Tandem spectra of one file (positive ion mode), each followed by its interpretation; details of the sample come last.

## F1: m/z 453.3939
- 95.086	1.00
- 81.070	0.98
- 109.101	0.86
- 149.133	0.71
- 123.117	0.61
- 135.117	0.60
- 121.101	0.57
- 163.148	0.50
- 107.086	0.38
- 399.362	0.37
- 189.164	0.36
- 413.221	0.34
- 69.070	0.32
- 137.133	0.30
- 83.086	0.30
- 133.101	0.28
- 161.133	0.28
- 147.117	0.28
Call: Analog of MG 24:1; mass difference +12.0000, +C. Likely C28H52O4, observed as [M+H]+. The formula is firmer than the structure. Eluted at 324 s.
Peak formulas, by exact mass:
  69.070 = C5H9+
  81.070 = C6H9+
  83.086 = C6H11+
  95.086 = C7H11+
  107.086 = C8H11+
  109.101 = C8H13+
  121.101 = C9H13+
  123.117 = C9H15+
  133.101 = C10H13+
  135.117 = C10H15+
  137.133 = C10H17+
  147.117 = C11H15+
  149.133 = C11H17+
  161.133 = C12H17+
  163.148 = C12H19+
  189.164 = C14H21+

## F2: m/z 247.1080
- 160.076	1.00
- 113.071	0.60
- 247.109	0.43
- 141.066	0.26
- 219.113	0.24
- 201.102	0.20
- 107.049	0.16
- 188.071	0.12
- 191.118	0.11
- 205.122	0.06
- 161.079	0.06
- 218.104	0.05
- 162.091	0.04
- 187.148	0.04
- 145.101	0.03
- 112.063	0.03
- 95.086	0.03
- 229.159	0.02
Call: C13H15N2O3+; most likely C13H14N2O3 as [M+H]+. No structure assigned. Eluted at 324 s.
Possible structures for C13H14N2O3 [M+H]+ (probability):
  CN1CC(=O)N(C)C(=Cc2ccc(O)cc2)C1=O (in silico) (12%)
  not listed (88%)
Peak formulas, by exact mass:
  107.049 = C7H7O+
  113.071 = C5H9N2O+
  141.066 = C6H9N2O2+
  160.076 = C10H10NO+
  162.091 = C10H12NO+
  188.071 = C11H10NO2+
  191.118 = C11H15N2O+
  201.102 = C12H13N2O+
  219.113 = C12H15N2O2+
  247.109 = precursor

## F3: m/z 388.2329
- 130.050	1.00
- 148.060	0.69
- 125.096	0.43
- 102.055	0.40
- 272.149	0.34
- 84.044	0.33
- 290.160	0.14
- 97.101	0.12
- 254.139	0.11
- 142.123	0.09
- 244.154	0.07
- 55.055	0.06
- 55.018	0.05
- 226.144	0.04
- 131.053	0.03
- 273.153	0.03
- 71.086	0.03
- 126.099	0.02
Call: C19H34NO7+; most likely C19H33NO7 as [M+H]+. No structure assigned. Likely class: Carboxylic acids and derivatives. Eluted at 328 s.
Peak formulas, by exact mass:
  55.018 = C3H3O+
  55.055 = C4H7+
  84.044 = C4H6NO+
  97.101 = C7H13+
  102.055 = C4H8NO2+
  125.096 = C8H13O+
  130.050 = C5H8NO3+
  142.123 = C8H16NO+
  148.060 = C5H10NO4+
  226.144 = C12H20NO3+
  244.154 = C12H22NO4+
  254.139 = C13H20NO4+
  272.149 = C13H22NO5+
  290.160 = C13H24NO6+

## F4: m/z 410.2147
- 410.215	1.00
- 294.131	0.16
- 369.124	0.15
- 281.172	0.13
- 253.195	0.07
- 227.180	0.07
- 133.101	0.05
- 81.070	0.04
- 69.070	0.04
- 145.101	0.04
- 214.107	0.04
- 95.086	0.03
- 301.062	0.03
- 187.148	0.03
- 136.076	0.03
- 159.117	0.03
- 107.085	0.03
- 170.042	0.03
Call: C19H33NNaO7+; most likely C19H33NO7 as [M+Na]+. No structure assigned. Likely class: Carboxylic acids and derivatives. Another ion of the same compound would help confirm this. Eluted at 329 s.
Peak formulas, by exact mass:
  69.070 = C5H9+
  81.070 = C6H9+
  95.086 = C7H11+
  107.085 = C8H11+
  133.101 = C10H13+
  136.076 = C8H10NO+
  145.101 = C11H13+
  159.117 = C12H15+
  170.042 = C5H9NNaO4+
  187.148 = C14H19+
  214.107 = C10H16NO4+
  227.180 = C17H23+
  281.172 = C14H26NaO4+
  294.131 = C13H21NNaO5+
  410.215 = precursor

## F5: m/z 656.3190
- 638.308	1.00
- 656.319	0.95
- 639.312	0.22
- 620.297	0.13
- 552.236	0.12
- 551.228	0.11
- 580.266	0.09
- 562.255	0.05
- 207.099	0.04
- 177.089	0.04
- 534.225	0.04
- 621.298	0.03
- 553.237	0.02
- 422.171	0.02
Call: C37H47NNaO8+; most likely C37H47NO8 as [M+Na]+. No structure assigned. Eluted at 329 s.
Peak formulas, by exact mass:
  207.099 = C10H16NaO3+
  552.236 = C32H35NNaO6+
  580.266 = C34H39NNaO6+
  638.308 = C37H45NNaO7+
  656.319 = precursor

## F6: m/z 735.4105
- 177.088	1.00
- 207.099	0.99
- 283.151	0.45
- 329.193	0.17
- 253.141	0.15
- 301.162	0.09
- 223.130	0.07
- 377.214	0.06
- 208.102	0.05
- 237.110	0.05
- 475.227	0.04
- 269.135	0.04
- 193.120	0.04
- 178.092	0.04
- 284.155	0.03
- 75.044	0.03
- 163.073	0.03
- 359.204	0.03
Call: No confident match or formula. Eluted at 329 s.

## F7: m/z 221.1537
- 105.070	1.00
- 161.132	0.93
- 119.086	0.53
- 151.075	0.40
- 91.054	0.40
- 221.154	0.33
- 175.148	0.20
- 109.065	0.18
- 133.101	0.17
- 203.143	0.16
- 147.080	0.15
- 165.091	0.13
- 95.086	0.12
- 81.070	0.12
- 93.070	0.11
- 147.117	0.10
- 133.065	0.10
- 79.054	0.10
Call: Level 3: related to the [M+H-H2O]+ ion of Dihydrojasmonic Acid, CCCCCC1C(=O)CCC1CC(=O)O, with +C2H2 (+26.0157 Da). That gives C14H21O2+. Most simply C2H2 more (two carbons and a double bond), position undetermined. The scaffold is a hypothesis. Eluted at 329 s.
Peak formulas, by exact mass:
  79.054 = C6H7+
  81.070 = C6H9+
  91.054 = C7H7+
  93.070 = C7H9+
  95.086 = C7H11+
  105.070 = C8H9+
  109.065 = C7H9O+
  119.086 = C9H11+
  133.065 = C9H9O+
  133.101 = C10H13+
  147.080 = C10H11O+
  147.117 = C11H15+
  151.075 = C9H11O2+
  161.132 = C12H17+
  165.091 = C10H13O2+
  175.148 = C13H19+
  203.143 = C14H19O+
  221.154 = precursor

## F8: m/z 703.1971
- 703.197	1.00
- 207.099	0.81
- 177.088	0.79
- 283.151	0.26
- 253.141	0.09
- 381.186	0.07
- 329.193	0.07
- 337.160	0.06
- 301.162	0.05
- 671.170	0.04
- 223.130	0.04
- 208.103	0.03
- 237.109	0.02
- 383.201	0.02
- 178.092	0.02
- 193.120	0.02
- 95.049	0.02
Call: No annotation. Eluted at 330 s.

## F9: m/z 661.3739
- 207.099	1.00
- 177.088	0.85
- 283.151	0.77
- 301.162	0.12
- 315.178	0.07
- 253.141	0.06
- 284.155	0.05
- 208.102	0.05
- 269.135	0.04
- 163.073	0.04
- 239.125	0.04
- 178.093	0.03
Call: Unknown. Eluted at 331 s.

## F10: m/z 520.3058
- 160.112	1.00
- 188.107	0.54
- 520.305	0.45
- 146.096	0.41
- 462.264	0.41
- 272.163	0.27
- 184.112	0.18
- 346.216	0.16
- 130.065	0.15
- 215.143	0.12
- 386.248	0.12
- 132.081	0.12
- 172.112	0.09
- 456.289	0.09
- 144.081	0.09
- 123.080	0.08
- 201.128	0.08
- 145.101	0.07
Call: The ion is best explained as C32H42NO5+. Eluted at 335 s.
Peak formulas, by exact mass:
  123.080 = C8H11O+
  130.065 = C9H8N+
  132.081 = C9H10N+
  144.081 = C10H10N+
  145.101 = C11H13+
  146.096 = C10H12N+
  160.112 = C11H14N+
  172.112 = C12H14N+
  184.112 = C13H14N+
  188.107 = C12H14NO+
  201.128 = C14H17O+
  215.143 = C15H19O+
  346.216 = C24H28NO+
  386.248 = C27H32NO+
  456.289 = C31H38NO2+
  462.264 = C29H36NO4+
  520.305 = precursor

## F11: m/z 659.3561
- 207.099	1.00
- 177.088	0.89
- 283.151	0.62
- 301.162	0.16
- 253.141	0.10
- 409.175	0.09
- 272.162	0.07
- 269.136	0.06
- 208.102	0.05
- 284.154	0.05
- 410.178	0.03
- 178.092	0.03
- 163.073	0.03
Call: Unknown. Eluted at 339 s.

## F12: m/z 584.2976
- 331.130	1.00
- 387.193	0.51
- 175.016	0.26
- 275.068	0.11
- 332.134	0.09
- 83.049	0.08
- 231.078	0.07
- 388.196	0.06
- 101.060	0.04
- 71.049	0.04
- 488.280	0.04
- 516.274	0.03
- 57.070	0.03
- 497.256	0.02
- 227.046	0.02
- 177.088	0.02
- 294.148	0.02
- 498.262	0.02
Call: Not annotated. Eluted at 341 s.

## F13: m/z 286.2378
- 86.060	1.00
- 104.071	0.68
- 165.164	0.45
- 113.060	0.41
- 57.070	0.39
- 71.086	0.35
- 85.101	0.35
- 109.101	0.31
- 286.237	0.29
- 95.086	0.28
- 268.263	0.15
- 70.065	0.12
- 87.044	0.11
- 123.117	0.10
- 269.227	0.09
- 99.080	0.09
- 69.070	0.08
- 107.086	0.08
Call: C16H32NO3+; most likely C16H31NO3 as [M+H]+. No structure assigned. Likely class: Carboxylic acids and derivatives. Eluted at 342 s.
Peak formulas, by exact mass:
  57.070 = C4H9+
  69.070 = C5H9+
  70.065 = C4H8N+
  71.086 = C5H11+
  85.101 = C6H13+
  86.060 = C4H8NO+
  87.044 = C4H7O2+
  95.086 = C7H11+
  99.080 = C6H11O+
  104.071 = C4H10NO2+
  107.086 = C8H11+
  109.101 = C8H13+
  113.060 = C6H9O2+
  123.117 = C9H15+
  165.164 = C12H21+
  286.237 = precursor

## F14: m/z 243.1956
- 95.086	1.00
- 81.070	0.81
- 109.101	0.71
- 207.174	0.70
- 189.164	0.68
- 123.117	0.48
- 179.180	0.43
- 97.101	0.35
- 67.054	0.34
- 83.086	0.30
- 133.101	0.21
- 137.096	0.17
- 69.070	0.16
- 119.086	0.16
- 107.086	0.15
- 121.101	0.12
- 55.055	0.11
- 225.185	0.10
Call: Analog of Nephrosteranic acid (CCCCCCCCCCCC1OC(=O)C(C)C1C(=O)O); mass difference -56.0262, -C3H4O. So [M+H]+ of C14H26O3. The formula is firmer than the structure. Eluted at 344 s.
Peak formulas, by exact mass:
  55.055 = C4H7+
  67.054 = C5H7+
  69.070 = C5H9+
  81.070 = C6H9+
  83.086 = C6H11+
  95.086 = C7H11+
  97.101 = C7H13+
  107.086 = C8H11+
  109.101 = C8H13+
  119.086 = C9H11+
  121.101 = C9H13+
  123.117 = C9H15+
  133.101 = C10H13+
  179.180 = C13H23+
  189.164 = C14H21+
  207.174 = C14H23O+
  225.185 = C14H25O2+

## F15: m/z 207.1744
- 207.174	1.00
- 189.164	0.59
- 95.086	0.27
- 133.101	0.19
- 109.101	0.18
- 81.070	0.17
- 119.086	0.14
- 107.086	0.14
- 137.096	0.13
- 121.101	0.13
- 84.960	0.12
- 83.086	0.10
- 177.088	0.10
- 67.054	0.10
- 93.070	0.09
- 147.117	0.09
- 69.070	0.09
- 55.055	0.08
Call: The ion is C14H23O+. Possibly an in-source product of F14. Eluted at 344 s.
Peak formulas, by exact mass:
  55.055 = C4H7+
  67.054 = C5H7+
  69.070 = C5H9+
  81.070 = C6H9+
  83.086 = C6H11+
  93.070 = C7H9+
  95.086 = C7H11+
  107.086 = C8H11+
  109.101 = C8H13+
  119.086 = C9H11+
  121.101 = C9H13+
  133.101 = C10H13+
  137.096 = C9H13O+
  147.117 = C11H15+
  189.164 = C14H21+
  207.174 = precursor

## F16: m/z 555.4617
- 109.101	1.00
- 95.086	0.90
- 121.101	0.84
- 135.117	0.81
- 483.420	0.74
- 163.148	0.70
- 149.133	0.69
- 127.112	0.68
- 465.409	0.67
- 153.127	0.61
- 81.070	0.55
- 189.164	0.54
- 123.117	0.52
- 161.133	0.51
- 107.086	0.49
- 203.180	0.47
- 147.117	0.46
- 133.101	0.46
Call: C33H63O6+ fits the precursor and fragments; [M+H]+ of C33H62O6. Structure not assigned. Eluted at 347 s.
Peak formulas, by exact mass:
  81.070 = C6H9+
  95.086 = C7H11+
  107.086 = C8H11+
  109.101 = C8H13+
  121.101 = C9H13+
  123.117 = C9H15+
  127.112 = C8H15O+
  133.101 = C10H13+
  135.117 = C10H15+
  147.117 = C11H15+
  149.133 = C11H17+
  153.127 = C10H17O+
  161.133 = C12H17+
  163.148 = C12H19+
  189.164 = C14H21+
  203.180 = C15H23+
  465.409 = C33H53O+
  483.420 = C33H55O2+

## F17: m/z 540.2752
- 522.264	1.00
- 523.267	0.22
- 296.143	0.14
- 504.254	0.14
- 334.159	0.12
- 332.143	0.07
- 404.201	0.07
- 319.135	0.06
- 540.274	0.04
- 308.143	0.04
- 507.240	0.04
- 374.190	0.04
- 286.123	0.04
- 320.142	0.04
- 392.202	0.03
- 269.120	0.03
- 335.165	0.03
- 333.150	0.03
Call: Level 4: C34H38NO5+. Eluted at 350 s.
Peak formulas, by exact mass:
  296.143 = C22H18N+
  308.143 = C23H18N+
  332.143 = C25H18N+
  334.159 = C25H20N+
  374.190 = C28H24N+
  404.201 = C29H26NO+
  504.254 = C34H34NO3+
  522.264 = C34H36NO4+
  540.274 = precursor

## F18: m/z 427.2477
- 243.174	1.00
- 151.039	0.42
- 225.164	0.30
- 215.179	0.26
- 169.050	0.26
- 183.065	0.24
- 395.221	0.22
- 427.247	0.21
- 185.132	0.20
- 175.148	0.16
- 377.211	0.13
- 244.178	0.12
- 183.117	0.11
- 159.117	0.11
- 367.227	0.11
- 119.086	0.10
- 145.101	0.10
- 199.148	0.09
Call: The ion is C26H35O5+. Eluted at 351 s.
Peak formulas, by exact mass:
  119.086 = C9H11+
  145.101 = C11H13+
  151.039 = C8H7O3+
  159.117 = C12H15+
  169.050 = C8H9O4+
  175.148 = C13H19+
  183.065 = C9H11O4+
  183.117 = C14H15+
  185.132 = C14H17+
  199.148 = C15H19+
  215.179 = C16H23+
  225.164 = C17H21+
  243.174 = C17H23O+
  367.227 = C24H31O3+
  377.211 = C25H29O3+
  395.221 = C25H31O4+
  427.247 = precursor

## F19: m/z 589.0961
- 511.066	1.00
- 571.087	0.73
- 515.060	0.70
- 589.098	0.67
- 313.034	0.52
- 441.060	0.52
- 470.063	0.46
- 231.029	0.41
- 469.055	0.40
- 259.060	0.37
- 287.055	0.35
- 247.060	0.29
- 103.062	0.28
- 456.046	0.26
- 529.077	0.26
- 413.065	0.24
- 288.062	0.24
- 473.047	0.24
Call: The ion is C30H21O13+. Likely class: Naphthopyrans. Eluted at 352 s.
Peak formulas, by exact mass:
  231.029 = C12H7O5+
  247.060 = C13H11O5+
  259.060 = C14H11O5+
  287.055 = C15H11O6+
  288.062 = C15H12O6+•
  313.034 = C16H9O7+
  413.065 = C24H13O7+
  441.060 = C25H13O8+
  470.063 = C26H14O9+•
  511.066 = C28H15O10+
  515.060 = C27H15O11+
  529.077 = C28H17O11+
  571.087 = C30H19O12+
  589.098 = precursor

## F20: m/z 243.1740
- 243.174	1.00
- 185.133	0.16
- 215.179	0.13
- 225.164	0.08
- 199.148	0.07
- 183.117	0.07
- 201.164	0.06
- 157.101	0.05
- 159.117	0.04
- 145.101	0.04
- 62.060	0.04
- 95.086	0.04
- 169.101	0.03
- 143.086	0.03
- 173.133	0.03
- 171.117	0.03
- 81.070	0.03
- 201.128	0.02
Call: The ion is C17H23O+. May be an in-source fragment of F18. Eluted at 353 s.
Peak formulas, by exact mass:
  81.070 = C6H9+
  95.086 = C7H11+
  143.086 = C11H11+
  145.101 = C11H13+
  157.101 = C12H13+
  159.117 = C12H15+
  169.101 = C13H13+
  171.117 = C13H15+
  173.133 = C13H17+
  183.117 = C14H15+
  185.133 = C14H17+
  199.148 = C15H19+
  201.128 = C14H17O+
  201.164 = C15H21+
  215.179 = C16H23+
  225.164 = C17H21+
  243.174 = precursor

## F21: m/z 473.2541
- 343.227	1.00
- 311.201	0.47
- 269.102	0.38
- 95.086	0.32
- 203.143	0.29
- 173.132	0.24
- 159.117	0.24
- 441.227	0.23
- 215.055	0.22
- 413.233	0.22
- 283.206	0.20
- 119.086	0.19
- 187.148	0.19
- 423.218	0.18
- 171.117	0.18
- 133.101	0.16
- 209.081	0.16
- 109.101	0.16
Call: The ion is C27H37O7+. Eluted at 356 s.
Peak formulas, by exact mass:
  95.086 = C7H11+
  109.101 = C8H13+
  119.086 = C9H11+
  133.101 = C10H13+
  159.117 = C12H15+
  171.117 = C13H15+
  173.132 = C13H17+
  187.148 = C14H19+
  203.143 = C14H19O+
  209.081 = C11H13O4+
  215.055 = C9H11O6+
  269.102 = C13H17O6+
  283.206 = C20H27O+
  311.201 = C21H27O2+
  343.227 = C22H31O3+
  413.233 = C25H33O5+
  423.218 = C26H31O5+
  441.227 = C26H33O6+

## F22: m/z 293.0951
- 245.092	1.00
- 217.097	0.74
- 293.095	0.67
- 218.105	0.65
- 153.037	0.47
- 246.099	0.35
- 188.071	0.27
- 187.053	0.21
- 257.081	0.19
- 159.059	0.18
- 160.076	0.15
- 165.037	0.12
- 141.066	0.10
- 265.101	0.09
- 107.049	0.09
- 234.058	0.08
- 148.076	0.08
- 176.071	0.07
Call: C14H17N2O3S+; most likely C14H16N2O3S as [M+H]+. No structure assigned. Likely class: Carboxylic acids and derivatives. Eluted at 362 s.
Possible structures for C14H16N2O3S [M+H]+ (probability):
  CSC1C(=O)N(C)C(=Cc2ccc(O)cc2)C(=O)N1C (in silico) (15%)
  not listed (85%)
Peak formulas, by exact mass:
  107.049 = C7H7O+
  141.066 = C6H9N2O2+
  148.076 = C9H10NO+
  153.037 = C8H9OS+
  159.059 = C6H11N2OS+
  160.076 = C10H10NO+
  165.037 = C9H9OS+
  176.071 = C10H10NO2+
  187.053 = C7H11N2O2S+
  188.071 = C11H10NO2+
  217.097 = C12H13N2O2+
  218.105 = C12H14N2O2+•
  234.058 = C12H12NO2S+
  245.092 = C13H13N2O3+
  246.099 = C13H14N2O3+•
  265.101 = C13H17N2O2S+
  293.095 = precursor

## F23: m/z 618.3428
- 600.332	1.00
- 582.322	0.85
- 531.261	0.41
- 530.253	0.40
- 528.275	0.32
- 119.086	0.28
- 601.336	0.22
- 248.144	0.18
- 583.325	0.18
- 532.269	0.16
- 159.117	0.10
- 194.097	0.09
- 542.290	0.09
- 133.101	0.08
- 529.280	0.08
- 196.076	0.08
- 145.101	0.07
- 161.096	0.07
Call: The ion is C37H48NO7+. Eluted at 362 s.
Peak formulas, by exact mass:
  119.086 = C9H11+
  133.101 = C10H13+
  145.101 = C11H13+
  159.117 = C12H15+
  161.096 = C11H13O+
  194.097 = C14H12N+
  196.076 = C13H10NO+
  248.144 = C18H18N+
  528.275 = C33H38NO5+
  530.253 = C32H36NO6+
  531.261 = C32H37NO6+•
  532.269 = C32H38NO6+
  542.290 = C34H40NO5+
  582.322 = C37H44NO5+
  600.332 = C37H46NO6+

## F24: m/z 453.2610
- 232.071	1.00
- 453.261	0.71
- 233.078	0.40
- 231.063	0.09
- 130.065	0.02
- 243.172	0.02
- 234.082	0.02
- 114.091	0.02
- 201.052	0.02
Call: C26H38NaO5+; most likely C26H38O5 as [M+Na]+. No structure assigned. Likely class: Prenol lipids. Eluted at 367 s.
Possible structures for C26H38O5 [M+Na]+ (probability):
  COC(=O)C1=C(C)C(C)(CC=C(C)CCC=C(C)CCC2OC2(C)C)C(=O)C(C)=C1O (21%)
  C=C1CCC(O)C(C)(C)C1CCC(C)=CCC1(C)C(=O)C(C)=C(O)C(C(=O)OC)=C1C (5%)
  COc1cc(C=CCO)cc(OC)c1OCC=C(C)CCC=C(C)CCC1OC1(C)C (in silico) (3%)
  not listed (71%)
Peak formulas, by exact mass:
  231.063 = C11H12NaO4+
  232.071 = C11H13NaO4+•
  233.078 = C11H14NaO4+
  453.261 = precursor

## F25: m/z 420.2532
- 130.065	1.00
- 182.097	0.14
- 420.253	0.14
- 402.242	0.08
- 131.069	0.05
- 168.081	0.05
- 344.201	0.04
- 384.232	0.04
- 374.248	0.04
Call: C27H34NO3+; most likely C27H33NO3 as [M+H]+. No structure assigned. Eluted at 372 s.
Possible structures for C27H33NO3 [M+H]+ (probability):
  13-Desoxypaxilline, CC(C)(O)C1OC2CCC3(C)C(CCC4Cc5c([nH]c6ccccc56)C43C)C2=CC1=O (8%)
  CC(C)C1OC2CCC3(C)C(O)(CCC4Cc5c([nH]c6ccccc56)C43C)C2=CC1=O (in silico) (4%)
  not listed (88%)
Peak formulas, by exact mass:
  130.065 = C9H8N+
  168.081 = C12H10N+
  182.097 = C13H12N+
  402.242 = C27H32NO2+
  420.253 = precursor

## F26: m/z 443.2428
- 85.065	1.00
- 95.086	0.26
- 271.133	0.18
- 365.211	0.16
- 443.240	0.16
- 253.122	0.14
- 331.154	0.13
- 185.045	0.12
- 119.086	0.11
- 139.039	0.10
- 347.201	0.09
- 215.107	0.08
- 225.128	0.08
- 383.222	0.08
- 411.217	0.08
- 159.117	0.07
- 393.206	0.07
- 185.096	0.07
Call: Tentative composition C26H35O6+. Another ion of the same compound would help confirm this. Eluted at 373 s.
Peak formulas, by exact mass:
  85.065 = C5H9O+
  95.086 = C7H11+
  119.086 = C9H11+
  139.039 = C7H7O3+
  159.117 = C12H15+
  185.045 = C8H9O5+
  185.096 = C13H13O+
  215.107 = C14H15O2+
  225.128 = C16H17O+
  253.122 = C17H17O2+
  271.133 = C17H19O3+
  331.154 = C19H23O5+
  347.201 = C24H27O2+
  365.211 = C24H29O3+
  383.222 = C24H31O4+
  393.206 = C25H29O4+
  411.217 = C25H31O5+
  443.240 = precursor

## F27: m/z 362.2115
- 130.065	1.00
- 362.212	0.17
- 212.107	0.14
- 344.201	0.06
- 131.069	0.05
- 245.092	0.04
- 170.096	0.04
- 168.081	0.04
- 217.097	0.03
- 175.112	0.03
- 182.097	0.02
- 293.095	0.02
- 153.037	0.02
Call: C24H28NO2+; most likely C24H27NO2 as [M+H]+. No structure assigned. Likely class: Indoles and derivatives. Eluted at 374 s.
Possible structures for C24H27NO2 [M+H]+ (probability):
  CC12c3[nH]c4ccccc4c3CC1CCC1(O)C3=CC(=O)CC3CCC12C (in silico) (9%)
  CC12c3[nH]c4ccccc4c3CC1C=CC1(O)C3=CCCOC3CCC12C (in silico) (3%)
  not listed (88%)
Peak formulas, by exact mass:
  130.065 = C9H8N+
  168.081 = C12H10N+
  170.096 = C12H12N+
  212.107 = C14H14NO+
  344.201 = C24H26NO+
  362.212 = precursor

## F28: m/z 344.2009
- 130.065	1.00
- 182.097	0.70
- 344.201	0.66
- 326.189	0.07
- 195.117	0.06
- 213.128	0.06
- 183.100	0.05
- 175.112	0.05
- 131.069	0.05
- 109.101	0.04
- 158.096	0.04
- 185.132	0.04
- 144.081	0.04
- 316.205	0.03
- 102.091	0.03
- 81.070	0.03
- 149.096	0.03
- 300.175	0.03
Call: The ion is C24H26NO+. Eluted at 376 s.
Peak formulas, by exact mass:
  109.101 = C8H13+
  130.065 = C9H8N+
  144.081 = C10H10N+
  158.096 = C11H12N+
  175.112 = C12H15O+
  182.097 = C13H12N+
  185.132 = C14H17+
  195.117 = C15H15+
  213.128 = C15H17O+
  344.201 = precursor

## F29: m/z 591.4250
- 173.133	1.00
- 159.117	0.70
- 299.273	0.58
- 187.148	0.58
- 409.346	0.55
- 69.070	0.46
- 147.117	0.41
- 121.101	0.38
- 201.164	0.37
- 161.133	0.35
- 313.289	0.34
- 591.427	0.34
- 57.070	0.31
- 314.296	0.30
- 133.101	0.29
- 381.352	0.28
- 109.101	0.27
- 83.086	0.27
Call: The ion is C35H59O7+. Likely class: Steroids and steroid derivatives. Eluted at 379 s.
Peak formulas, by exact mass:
  57.070 = C4H9+
  69.070 = C5H9+
  83.086 = C6H11+
  109.101 = C8H13+
  121.101 = C9H13+
  133.101 = C10H13+
  147.117 = C11H15+
  159.117 = C12H15+
  161.133 = C12H17+
  173.133 = C13H17+
  187.148 = C14H19+
  201.164 = C15H21+
  299.273 = C22H35+
  313.289 = C23H37+
  314.296 = C23H38+•
  381.352 = C28H45+
  409.346 = C29H45O+
  591.427 = precursor

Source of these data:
Study organism: Alternaria
Mass spectrometer: Q Exactive
Material: fungal culture extract
Method: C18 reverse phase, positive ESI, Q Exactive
Time: 3 weeks
Extract: ethyl acetate
Dataset: Chemical and Genetic Fungal Diversity
